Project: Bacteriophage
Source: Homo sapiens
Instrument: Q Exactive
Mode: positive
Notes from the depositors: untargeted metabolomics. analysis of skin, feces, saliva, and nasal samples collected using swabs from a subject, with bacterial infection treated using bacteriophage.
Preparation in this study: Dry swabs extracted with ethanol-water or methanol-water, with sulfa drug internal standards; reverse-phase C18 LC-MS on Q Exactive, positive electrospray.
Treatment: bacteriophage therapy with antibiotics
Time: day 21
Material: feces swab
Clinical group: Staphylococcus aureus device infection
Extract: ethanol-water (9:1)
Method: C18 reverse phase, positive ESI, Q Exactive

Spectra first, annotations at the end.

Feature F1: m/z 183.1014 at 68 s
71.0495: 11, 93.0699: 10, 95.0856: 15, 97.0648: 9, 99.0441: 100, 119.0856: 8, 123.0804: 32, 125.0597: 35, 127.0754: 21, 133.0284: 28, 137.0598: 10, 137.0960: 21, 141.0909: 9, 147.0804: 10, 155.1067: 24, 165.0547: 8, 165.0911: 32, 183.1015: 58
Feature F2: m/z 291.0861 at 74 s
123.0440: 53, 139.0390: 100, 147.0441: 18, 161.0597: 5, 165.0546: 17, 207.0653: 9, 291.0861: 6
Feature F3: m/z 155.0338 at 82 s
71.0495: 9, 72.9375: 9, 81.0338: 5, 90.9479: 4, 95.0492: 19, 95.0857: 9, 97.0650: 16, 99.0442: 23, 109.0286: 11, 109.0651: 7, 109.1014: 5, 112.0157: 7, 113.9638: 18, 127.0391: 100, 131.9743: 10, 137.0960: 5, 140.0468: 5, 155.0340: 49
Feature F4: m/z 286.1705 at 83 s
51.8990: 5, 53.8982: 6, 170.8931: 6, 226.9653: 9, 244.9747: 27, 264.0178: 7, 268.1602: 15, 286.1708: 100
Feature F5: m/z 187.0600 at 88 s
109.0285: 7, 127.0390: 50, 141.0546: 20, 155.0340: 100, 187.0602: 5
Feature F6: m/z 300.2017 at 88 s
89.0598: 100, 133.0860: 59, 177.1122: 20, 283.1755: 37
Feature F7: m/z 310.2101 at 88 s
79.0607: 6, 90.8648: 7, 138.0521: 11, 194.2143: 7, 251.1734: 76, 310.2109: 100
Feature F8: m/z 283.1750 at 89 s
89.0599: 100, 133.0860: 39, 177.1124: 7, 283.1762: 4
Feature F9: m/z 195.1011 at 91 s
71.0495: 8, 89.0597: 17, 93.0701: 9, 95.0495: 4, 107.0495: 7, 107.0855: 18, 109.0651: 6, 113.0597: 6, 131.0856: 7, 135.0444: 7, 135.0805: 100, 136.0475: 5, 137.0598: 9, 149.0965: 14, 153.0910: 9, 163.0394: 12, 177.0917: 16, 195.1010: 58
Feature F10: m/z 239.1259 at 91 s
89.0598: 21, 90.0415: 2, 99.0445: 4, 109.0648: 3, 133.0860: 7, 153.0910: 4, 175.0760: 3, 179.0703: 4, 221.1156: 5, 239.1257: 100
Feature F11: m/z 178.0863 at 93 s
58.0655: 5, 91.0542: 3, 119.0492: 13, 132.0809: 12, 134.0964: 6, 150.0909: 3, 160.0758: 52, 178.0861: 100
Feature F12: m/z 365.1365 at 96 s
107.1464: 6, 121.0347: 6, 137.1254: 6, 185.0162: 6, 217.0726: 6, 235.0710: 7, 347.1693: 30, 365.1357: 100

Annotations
F1 (183.1014): The ion is C10H15O3+.
Fragment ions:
- 71.0495 = C4H7O+ loss of C6H8O2
- 93.0699 = C7H9+ loss of C3H6O3
- 95.0856 = C7H11+ loss of C3H4O3
- 97.0648 = C6H9O+ loss of C4H6O2
- 99.0441 = C5H7O2+ loss of C5H8O
- 119.0856 = C9H11+ loss of CH2O2 + H2O
- 123.0804 = C8H11O+ loss of C2H4O2
- 125.0597 = C7H9O2+ loss of C3H6O
- 127.0754 = C7H11O2+ loss of C3H4O
- 137.0598 = C8H9O2+ loss of C2H6O
- 137.0960 = C9H13O+ loss of CH2O2
- 141.0909 = C8H13O2+ loss of C2H2O
- 147.0804 = C10H11O+ loss of 2 H2O
- 155.1067 = C9H15O2+ loss of CO
- 165.0911 = C10H13O2+ loss of H2O
- 183.1015 = C10H15O3+ precursor
F2 (291.0861): [M+H]+ of epicatechin (C15H14O6); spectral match. Oc1cc(O)c2c(c1)OC(c1ccc(O)c(O)c1)C(O)C2 Ambiguous: 3`,4,4`,5,7-Pentahydroxyflavan (Oc1cc(O)c2c(c1)OC(c1ccc(O)c(O)c1)CC2O) fits too.
Fragment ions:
- 123.0440 = C7H7O2+ loss of C8H8O4
- 139.0390 = C7H7O3+ loss of C8H8O3
- 147.0441 = C9H7O2+ loss of C6H8O4
- 161.0597 = C10H9O2+ loss of C5H6O4
- 165.0546 = C9H9O3+ loss of C6H6O3
- 207.0653 = C11H11O4+ loss of C4H4O2
- 291.0861 = C15H15O6+ precursor
F3 (155.0338): C7H7O4+; most likely C7H6O4 as [M+H]+. No structure assigned.
Fragment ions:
- 71.0495 = C4H7O+ loss of C3O3
- 81.0338 = C5H5O+ loss of C2H2O3
- 99.0442 = C5H7O2+ loss of C2O2
- 109.0286 = C6H5O2+ loss of CH2O2
- 127.0391 = C6H7O3+ loss of CO
- 155.0340 = C7H7O4+ precursor
F4 (286.1705): Not annotated.
F5 (187.0600): C8H11O5+; most likely C8H10O5 as [M+H]+. No structure assigned.
Fragment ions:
- 109.0285 = C6H5O2+ loss of C2H6O3
- 127.0390 = C6H7O3+ loss of C2H4O2
- 141.0546 = C7H9O3+ loss of CH2O2
- 155.0340 = C7H7O4+ loss of CH4O
- 187.0602 = C8H11O5+ precursor
Ranked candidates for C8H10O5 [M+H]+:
- 5,6-dimethoxybenzene-1,2,4-triol, COc1c(O)cc(O)c(O)c1OC: 0.08
- 3,6-dimethoxybenzene-1,2,4-triol, COc1cc(O)c(OC)c(O)c1O (in silico): 0.07
- 2,4-dimethoxybenzene-1,3,5-triol, COc1c(O)cc(O)c(OC)c1O: 0.04
- 4R-Talactone B, COC(=O)CC1=C(O)C(=O)OC1C: 0.04
- not listed: 0.77
F6 (300.2017): C12H26O7, seen as [M+NH4]+; assigned to Hexaethylene glycol, OCCOCCOCCOCCOCCOCCO.
Fragment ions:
- 89.0598 = C4H9O2+
- 133.0860 = C6H13O3+ loss of C6H17NO4
- 283.1755 = C12H27O7+ loss of NH3
Ranked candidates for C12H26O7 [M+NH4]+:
- Hexaethylene glycol, OCCOCCOCCOCCOCCOCCO: 0.94
- not listed: 0.06
F7 (310.2101): No annotation.
F8 (283.1750): [M+H]+, C12H26O7, OCCOCCOCCOCCOCCOCCO, Hexaethylene glycol [level 2] Possibly an in-source product of F6.
Fragment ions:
- 89.0599 = C4H9O2+ loss of C8H18O5
- 133.0860 = C6H13O3+ loss of C6H14O4
- 177.1124 = C8H17O4+ loss of C4H10O3
- 283.1762 = C12H27O7+ precursor
F9 (195.1011): The ion is C11H15O3+.
Fragment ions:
- 71.0495 = C4H7O+ loss of C7H8O2
- 93.0701 = C7H9+ loss of C4H6O3
- 95.0495 = C6H7O+ loss of C5H8O2
- 107.0495 = C7H7O+ loss of C4H8O2
- 107.0855 = C8H11+ loss of C3H4O3
- 109.0651 = C7H9O+ loss of C4H6O2
- 113.0597 = C6H9O2+ loss of C5H6O
- 131.0856 = C10H11+ loss of CH2O2 + H2O
- 135.0444 = C8H7O2+ loss of C3H8O
- 135.0805 = C9H11O+ loss of C2H4O2
- 137.0598 = C8H9O2+ loss of C3H6O
- 149.0965 = C10H13O+ loss of CH2O2
- 153.0910 = C9H13O2+ loss of C2H2O
- 177.0917 = C11H13O2+ loss of H2O
- 195.1010 = C11H15O3+ precursor
F10 (239.1259): C11H20NaO4+; most likely C11H20O4 as [M+Na]+. No structure assigned.
Fragment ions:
- 89.0598 = C4H9O2+ loss of C7H11NaO2
- 99.0445 = C5H7O2+ loss of C6H13NaO2
- 109.0648 = C7H9O+ loss of C4H11NaO3
- 133.0860 = C6H13O3+ loss of C5H7NaO
- 153.0910 = C9H13O2+ loss of C2H7NaO2
- 221.1156 = C11H18NaO3+ loss of H2O
- 239.1257 = C11H20NaO4+ precursor
F11 (178.0863): C10H12NO2+; most likely C10H11NO2 as [M+H]+. No structure assigned.
Fragment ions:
- 58.0655 = C3H8N+ loss of C7H4O2
- 91.0542 = C7H7+ loss of C3H5NO2
- 119.0492 = C8H7O+ loss of C2H5NO
- 132.0809 = C9H10N+ loss of CH2O2
- 134.0964 = C9H12N+ loss of CO2
- 150.0909 = C9H12NO+ loss of CO
- 160.0758 = C10H10NO+ loss of H2O
- 178.0861 = C10H12NO2+ precursor
Ranked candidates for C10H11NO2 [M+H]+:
- CN1CC23CC1C=CC2=CC(=O)O3: 0.06
- 3-(methylaminomethyl)-3H-2-benzofuran-1-one, CNCC1OC(=O)c2ccccc21: 0.06
- not listed: 0.88
F12 (365.1365): No annotation.
